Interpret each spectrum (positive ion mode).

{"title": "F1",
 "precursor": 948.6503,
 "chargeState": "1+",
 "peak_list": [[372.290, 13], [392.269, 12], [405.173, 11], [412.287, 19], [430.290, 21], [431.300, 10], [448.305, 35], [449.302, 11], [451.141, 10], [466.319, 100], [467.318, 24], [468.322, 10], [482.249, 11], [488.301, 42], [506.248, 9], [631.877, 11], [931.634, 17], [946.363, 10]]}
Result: Composition C52H90N3O12+; not identified further. This ion alone may not settle the call. Estimated probability 0.96. tR 298 s.
Fragment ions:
m/z 506.248 C37H32NO+
m/z 488.301 C28H42NO6+
m/z 466.319 C26H44NO6+
m/z 451.141 C25H23O8+
m/z 449.302 C25H41N2O5+
m/z 431.300 C23H43O7+
m/z 430.290 C21H40N3O6+
m/z 412.287 C26H38NO3+
m/z 405.173 C13H29N2O12+
m/z 392.269 C25H34N3O+
m/z 372.290 C24H38NO2+

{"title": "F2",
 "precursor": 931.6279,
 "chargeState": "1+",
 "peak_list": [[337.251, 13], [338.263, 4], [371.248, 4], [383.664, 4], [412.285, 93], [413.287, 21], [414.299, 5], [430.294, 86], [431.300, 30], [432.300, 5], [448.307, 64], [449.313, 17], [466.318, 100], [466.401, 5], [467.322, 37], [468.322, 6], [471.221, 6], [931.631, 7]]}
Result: Composition C52H87N2O12+; not identified further. Likely class: Steroids and steroid derivatives. Estimated probability 1.00. tR 303 s.
Fragment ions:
m/z 931.631 C52H87N2O12+ precursor
m/z 466.318 C26H44NO6+
m/z 448.307 C26H42NO5+
m/z 414.299 C26H40NO3+
m/z 412.285 C26H38NO3+
m/z 371.248 C26H31N2+
m/z 337.251 C19H33N2O3+

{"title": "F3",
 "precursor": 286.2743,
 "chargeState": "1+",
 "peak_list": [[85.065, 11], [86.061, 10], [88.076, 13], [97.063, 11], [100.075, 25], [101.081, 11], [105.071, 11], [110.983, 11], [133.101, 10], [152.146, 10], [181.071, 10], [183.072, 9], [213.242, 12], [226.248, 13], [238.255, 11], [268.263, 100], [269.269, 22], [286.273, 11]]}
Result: Composition C17H36NO2+; not identified further. Estimated probability 0.98. tR 367 s.
Fragment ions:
m/z 286.273 C17H36NO2+ precursor
m/z 268.263 C17H34NO+
m/z 133.101 C10H13+
m/z 105.071 C8H9+
m/z 100.075 C5H10NO+
m/z 88.076 C4H10NO+
m/z 86.061 C4H8NO+
m/z 85.065 C5H9O+

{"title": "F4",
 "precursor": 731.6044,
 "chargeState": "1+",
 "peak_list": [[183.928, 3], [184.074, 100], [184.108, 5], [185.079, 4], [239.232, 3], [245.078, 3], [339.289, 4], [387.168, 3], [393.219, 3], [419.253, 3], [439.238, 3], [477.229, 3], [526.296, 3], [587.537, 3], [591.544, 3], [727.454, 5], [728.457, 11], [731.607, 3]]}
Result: Lipid: SM 36:1;O2 (C41H83N2O6P, [M+H]+). tR 445 s.
Fragment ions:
m/z 731.607 C41H84N2O6P+ precursor
m/z 339.289 C21H39O3+

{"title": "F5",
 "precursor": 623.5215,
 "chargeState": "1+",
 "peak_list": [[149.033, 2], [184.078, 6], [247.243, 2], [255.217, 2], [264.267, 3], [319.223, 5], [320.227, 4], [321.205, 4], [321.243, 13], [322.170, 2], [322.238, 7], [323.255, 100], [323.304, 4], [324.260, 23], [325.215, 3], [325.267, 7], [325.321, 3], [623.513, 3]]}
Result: Composition C36H72NaO6+; not identified further. Estimated probability 0.94. tR 459 s.
Fragment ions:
m/z 323.255 C18H36NaO3+
m/z 321.243 C20H33O3+

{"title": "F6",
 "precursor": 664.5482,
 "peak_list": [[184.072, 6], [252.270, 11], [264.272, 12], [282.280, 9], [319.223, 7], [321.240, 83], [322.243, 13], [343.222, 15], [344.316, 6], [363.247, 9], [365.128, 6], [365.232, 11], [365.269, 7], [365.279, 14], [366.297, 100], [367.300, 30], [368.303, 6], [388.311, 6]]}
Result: No confident match or formula. tR 469 s.

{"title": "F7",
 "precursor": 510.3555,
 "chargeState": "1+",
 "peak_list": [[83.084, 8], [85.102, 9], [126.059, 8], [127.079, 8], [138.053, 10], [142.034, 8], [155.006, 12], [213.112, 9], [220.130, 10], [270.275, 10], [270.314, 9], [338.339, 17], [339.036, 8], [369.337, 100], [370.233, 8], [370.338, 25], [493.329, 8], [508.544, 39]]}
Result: Fragments are those of a lysophosphatidylethanolamine. Mass fits LPE 20:0, C25H52NO7P, as [M+H]+. tR 487 s.
Fragment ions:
m/z 493.329 C25H50O7P+
m/z 369.337 C23H45O3+
m/z 213.112 C11H17O4+
m/z 85.102 C6H13+

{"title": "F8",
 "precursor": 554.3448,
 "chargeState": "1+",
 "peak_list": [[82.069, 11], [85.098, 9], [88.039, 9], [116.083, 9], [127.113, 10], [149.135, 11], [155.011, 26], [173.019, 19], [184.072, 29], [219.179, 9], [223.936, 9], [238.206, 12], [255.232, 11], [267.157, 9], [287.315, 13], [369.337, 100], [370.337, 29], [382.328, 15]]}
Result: Composition C26H53NO9P+; not identified further. Likely class: Glycerophospholipids. Estimated probability 0.97. tR 487 s.
Fragment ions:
m/z 369.337 C23H45O3+
m/z 255.232 C16H31O2+
m/z 155.011 C3H8O5P+
m/z 127.113 C8H15O+
m/z 88.039 C3H6NO2+

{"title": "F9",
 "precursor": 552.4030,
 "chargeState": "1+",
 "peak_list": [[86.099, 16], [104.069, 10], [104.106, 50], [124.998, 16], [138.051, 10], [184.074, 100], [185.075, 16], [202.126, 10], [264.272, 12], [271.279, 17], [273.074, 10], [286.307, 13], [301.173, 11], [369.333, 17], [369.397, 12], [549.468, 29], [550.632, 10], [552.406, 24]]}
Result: Fragments are those of a lysophosphatidylcholine. Mass fits LPC 20:0, C28H58NO7P, as [M+H]+. tR 494 s.

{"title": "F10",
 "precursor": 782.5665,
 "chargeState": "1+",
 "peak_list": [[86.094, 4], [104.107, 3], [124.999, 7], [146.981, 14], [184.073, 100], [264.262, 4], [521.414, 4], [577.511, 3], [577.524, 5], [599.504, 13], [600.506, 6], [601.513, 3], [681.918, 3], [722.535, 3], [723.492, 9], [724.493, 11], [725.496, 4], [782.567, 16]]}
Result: Composition C42H82NNaO8P+; not identified further. Likely class: Glycerophospholipids. Estimated probability 0.97. tR 495 s.
Fragment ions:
m/z 782.567 C42H82NNaO8P+ precursor
m/z 724.493 C38H72NNaO8P+
m/z 723.492 C39H73NaO8P+
m/z 146.981 C2H5NaO4P+

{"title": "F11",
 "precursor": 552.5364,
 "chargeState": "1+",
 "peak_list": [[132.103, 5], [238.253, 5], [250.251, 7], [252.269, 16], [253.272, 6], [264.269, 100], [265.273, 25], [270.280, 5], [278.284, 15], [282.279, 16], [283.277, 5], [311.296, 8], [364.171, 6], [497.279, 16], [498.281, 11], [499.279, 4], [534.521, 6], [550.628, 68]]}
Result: Lipid: Cer 18:1;O2/17:0 (C35H69NO3, [M+H]+). tR 654 s.
Fragment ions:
m/z 311.296 C20H39O2+
m/z 282.279 C18H36NO+
m/z 278.284 C19H36N+
m/z 270.280 C17H36NO+
m/z 264.269 C18H34N+
m/z 252.269 C17H34N+
m/z 238.253 C16H32N+
m/z 132.103 C6H14NO2+

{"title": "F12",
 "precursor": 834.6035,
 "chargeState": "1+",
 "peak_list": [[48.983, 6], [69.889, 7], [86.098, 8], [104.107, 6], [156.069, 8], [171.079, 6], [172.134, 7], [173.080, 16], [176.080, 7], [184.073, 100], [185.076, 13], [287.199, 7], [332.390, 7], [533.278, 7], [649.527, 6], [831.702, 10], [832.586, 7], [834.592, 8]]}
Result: Lipid: PC 40:6 (C48H84NO8P, [M+H]+). Only the total of carbons and double bonds is known. tR 718 s.
Fragment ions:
m/z 172.134 C9H18NO2+
m/z 171.079 C5H16O4P+
m/z 104.107 C5H14NO+

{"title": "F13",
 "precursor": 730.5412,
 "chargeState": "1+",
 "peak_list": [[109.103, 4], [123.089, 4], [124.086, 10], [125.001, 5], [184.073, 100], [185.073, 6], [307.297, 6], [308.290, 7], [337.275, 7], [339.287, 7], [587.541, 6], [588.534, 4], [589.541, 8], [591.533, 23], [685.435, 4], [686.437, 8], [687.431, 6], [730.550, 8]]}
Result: phosphatidylcholine; PC 32:2; C40H76NO8P; [M+H]+. tR 737 s.
Fragment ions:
m/z 591.533 C38H71O4+
m/z 588.534 C38H70NO3+
m/z 587.541 C39H71O3+
m/z 337.275 C21H37O3+
m/z 125.001 C2H6O4P+

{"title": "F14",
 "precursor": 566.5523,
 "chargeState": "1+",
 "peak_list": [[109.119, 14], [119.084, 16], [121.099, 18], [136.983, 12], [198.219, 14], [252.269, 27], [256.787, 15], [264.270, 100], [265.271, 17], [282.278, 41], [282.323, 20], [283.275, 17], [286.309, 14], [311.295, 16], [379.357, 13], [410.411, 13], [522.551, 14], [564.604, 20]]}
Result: Head-group and chain ions give ceramide: Cer 18:1;O2/18:0, C36H71NO3, [M+H]+. tR 740 s.
Fragment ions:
m/z 379.357 C25H47O2+
m/z 311.295 C20H39O2+
m/z 286.309 C18H40NO+
m/z 282.278 C18H36NO+
m/z 264.270 C18H34N+
m/z 252.269 C17H34N+

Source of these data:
Study organism: Homo sapiens
Acquired on: maXis
This injection: food sample: FF13; material: fermented food
Project: CF Sputum vs. Food
Keywords: sputum
Accession: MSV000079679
